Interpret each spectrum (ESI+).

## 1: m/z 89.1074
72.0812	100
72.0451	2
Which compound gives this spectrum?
Composition C4H13N2+; not identified further. Likely class: Organonitrogen compounds. Confidence 1.00. It comes off at 1109 s. Collision energy 35.
Ranked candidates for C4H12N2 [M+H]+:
- Putrescine, NCCCCN, p=14%
- 1,1-Dimethylethylenediamine, CN(C)CCN, p=5%
- N'-methylpropane-1,3-diamine, CNCCCN, p=5%
- N-Ethylethylenediamine, CCNCCN, p=3%
- not listed, p=73%
Annotated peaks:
- 72.0812: C4H10N+ (NH3 lost)

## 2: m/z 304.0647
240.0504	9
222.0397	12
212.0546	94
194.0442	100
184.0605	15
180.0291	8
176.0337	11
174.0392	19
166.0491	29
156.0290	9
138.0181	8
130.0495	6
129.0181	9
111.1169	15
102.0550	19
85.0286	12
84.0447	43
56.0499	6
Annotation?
Composition C11H14NO9+; not identified further. Confidence 1.00. It comes off at 756 s. Collision energy 35.
Ranked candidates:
- O=C(O)CCC(C(=O)O)N1C(=O)CC(O)(CC(=O)O)C1=O as [M+H]+, p=18%
- O=C(O)CCC(NC(=O)CC(O)(CC(=O)O)C(=O)O)C(=O)O as [M+H-H2O]+, p=7%
- not listed, p=75%
Annotated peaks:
- 56.0499: C3H6N+
- 84.0447: C4H6NO+
- 85.0286: C4H5O2+
- 102.0550: C4H8NO2+
- 129.0181: C5H5O4+ (C6H9NO5 lost)
- 130.0495: C5H8NO3+ (C6H6O6 lost)
- 138.0181: C6H4NO3+ (C5H10O6 lost)
- 156.0290: C6H6NO4+ (C5H8O5 lost)
- 166.0491: C8H8NO3+ (C3H6O6 lost)
- 174.0392: C6H8NO5+ (C5H6O4 lost)
- 176.0337: C9H6NO3+ (C2H8O6 lost)
- 180.0291: C8H6NO4+ (C3H8O5 lost)
- 184.0605: C8H10NO4+ (C3H4O5 lost)
- 194.0442: C9H8NO4+ (C2H6O5 lost)
- 212.0546: C9H10NO5+ (C2H4O4 lost)
- 222.0397: C10H8NO5+ (CH6O4 lost)
- 240.0504: C10H10NO6+ (CH2O2 + H2O lost)

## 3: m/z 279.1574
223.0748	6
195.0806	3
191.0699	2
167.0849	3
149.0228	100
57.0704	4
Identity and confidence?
Likely formula C16H22O4 ([M+H]+, ion C16H23O4+). Likely class: Benzene and substituted derivatives. Confidence 0.70. It comes off at 1503 s. Collision energy 35.
Ranked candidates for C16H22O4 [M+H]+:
- Dibutyl phthalate, CCCCOC(=O)c1ccccc1C(=O)OCCCC, p=30%
- Diisobutyl phthalate, CC(C)COC(=O)c1ccccc1C(=O)OCC(C)C, p=8%
- not listed, p=62%
Annotated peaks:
- 149.0228: C8H5O3+ (C8H18O lost)

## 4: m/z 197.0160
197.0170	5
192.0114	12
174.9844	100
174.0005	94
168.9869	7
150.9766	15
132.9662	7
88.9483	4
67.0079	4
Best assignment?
No annotation. It comes off at 1324 s. Collision energy 35.

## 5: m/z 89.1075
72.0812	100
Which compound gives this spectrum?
Composition C4H13N2+; not identified further. Likely class: Organonitrogen compounds. Confidence 0.99. It comes off at 996 s. Collision energy 35.
Ranked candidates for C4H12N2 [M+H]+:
- Putrescine, NCCCCN, p=14%
- N-Ethylethylenediamine, CCNCCN, p=5%
- 1,1-Dimethylethylenediamine, CN(C)CCN, p=5%
- 3-aminopropyl(methanidyl)azanium, [CH2-][NH2+]CCCN, p=3%
- not listed, p=73%
Annotated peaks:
- 72.0812: C4H10N+ (NH3 lost)

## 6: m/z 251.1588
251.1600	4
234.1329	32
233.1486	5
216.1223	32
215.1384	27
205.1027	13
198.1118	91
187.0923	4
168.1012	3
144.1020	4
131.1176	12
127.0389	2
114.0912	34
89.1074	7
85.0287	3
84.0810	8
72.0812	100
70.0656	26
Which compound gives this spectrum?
Likely formula C10H22N2O5 ([M+H]+, ion C10H23N2O5+). Likely class: Organooxygen compounds. Confidence 0.97. It comes off at 749 s. Collision energy 35.
Ranked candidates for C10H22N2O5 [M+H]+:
- NCCCCNCC(=O)C(O)C(O)C(O)CO (in silico), p=5%
- NCCCCNC1C(O)OC(CO)C(O)C1O (in silico), p=4%
- NCCCCNCC1(O)OC(CO)C(O)C1O (in silico), p=4%
- NCCCCNC(C=O)C(O)C(O)C(O)CO (in silico), p=3%
- not listed, p=84%
Annotated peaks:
- 70.0656: C4H8N+ (C6H15NO5 lost)
- 72.0812: C4H10N+ (C6H13NO5 lost)
- 84.0810: C5H10N+ (C5H13NO5 lost)
- 89.1074: C4H13N2+ (C6H10O5 lost)
- 114.0912: C6H12NO+ (C4H11NO4 lost)
- 131.1176: C6H15N2O+ (C4H8O4 lost)
- 144.1020: C7H14NO2+ (C3H9NO3 lost)
- 198.1118: C10H16NO3+ (2 H2O + NH3 lost)
- 215.1384: C10H19N2O3+ (2 H2O lost)
- 216.1223: C10H18NO4+ (H2O + NH3 lost)
- 233.1486: C10H21N2O4+ (H2O lost)
- 234.1329: C10H20NO5+ (NH3 lost)
- 251.1600: C10H23N2O5+ precursor

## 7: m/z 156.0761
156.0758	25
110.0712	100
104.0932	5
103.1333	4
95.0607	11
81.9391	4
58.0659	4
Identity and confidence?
Likely formula C6H9N3O2 ([M+H]+, ion C6H10N3O2+). Confidence 0.95. It comes off at 961 s. Collision energy 35.
Ranked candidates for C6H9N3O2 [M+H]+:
- histidine, NC(Cc1c[nH]cn1)C(=O)O, p=48%
- not listed, p=52%
Annotated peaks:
- 95.0607: C5H7N2+ (CH3NO2 lost)
- 110.0712: C5H8N3+ (CH2O2 lost)
- 156.0758: C6H10N3O2+ precursor

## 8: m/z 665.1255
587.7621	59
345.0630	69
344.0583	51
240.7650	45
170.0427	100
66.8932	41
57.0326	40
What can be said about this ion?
Likely formula C11H15NO10 ([2M+Na]+, ion C22H30N2NaO20+). This ion alone may not settle the call. Confidence 0.93. It comes off at 769 s. Collision energy 35.
Annotated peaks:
- 57.0326: C3H5O+
- 170.0427: C5H9NNaO4+
- 344.0583: C11H15NNaO10+

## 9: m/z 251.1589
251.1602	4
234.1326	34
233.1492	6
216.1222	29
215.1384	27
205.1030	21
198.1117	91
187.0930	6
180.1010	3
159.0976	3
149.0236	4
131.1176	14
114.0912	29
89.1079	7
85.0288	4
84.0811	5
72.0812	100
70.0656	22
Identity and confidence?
Likely formula C10H22N2O5 ([M+H]+, ion C10H23N2O5+). Likely class: Organooxygen compounds. Confidence 0.97. It comes off at 772 s. Collision energy 35.
Ranked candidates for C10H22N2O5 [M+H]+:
- NCCCCNCC(=O)C(O)C(O)C(O)CO (in silico), p=5%
- NCCCCNC1C(O)OC(CO)C(O)C1O (in silico), p=4%
- NCCCCNCC1(O)OC(CO)C(O)C1O (in silico), p=4%
- NCCCCNC(C=O)C(O)C(O)C(O)CO (in silico), p=3%
- not listed, p=84%
Annotated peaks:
- 70.0656: C4H8N+ (C6H15NO5 lost)
- 72.0812: C4H10N+ (C6H13NO5 lost)
- 84.0811: C5H10N+ (C5H13NO5 lost)
- 89.1079: C4H13N2+ (C6H10O5 lost)
- 114.0912: C6H12NO+ (C4H11NO4 lost)
- 131.1176: C6H15N2O+ (C4H8O4 lost)
- 198.1117: C10H16NO3+ (2 H2O + NH3 lost)
- 215.1384: C10H19N2O3+ (2 H2O lost)
- 216.1222: C10H18NO4+ (H2O + NH3 lost)
- 233.1492: C10H21N2O4+ (H2O lost)
- 234.1326: C10H20NO5+ (NH3 lost)
- 251.1602: C10H23N2O5+ precursor

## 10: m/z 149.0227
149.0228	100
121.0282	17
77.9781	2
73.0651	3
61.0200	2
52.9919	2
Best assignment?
Composition C8H5O3+; not identified further. Possibly formed in the source. Confidence 0.93. It comes off at 1375 s. Collision energy 35.
Annotated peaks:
- 121.0282: C7H5O2+ (CO lost)
- 149.0228: C8H5O3+ precursor

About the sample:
Sample origin: Mus musculus
MS platform: Thermo Q Exactive Orbitrap
Health: diabetic pregnancy (hyperglycemic)
Treatment: 13C-glucose infusion of dam for 3 hours
Genotype: Akita diabetic dam
Material: fetal brain
Time: embryonic day 15
Title: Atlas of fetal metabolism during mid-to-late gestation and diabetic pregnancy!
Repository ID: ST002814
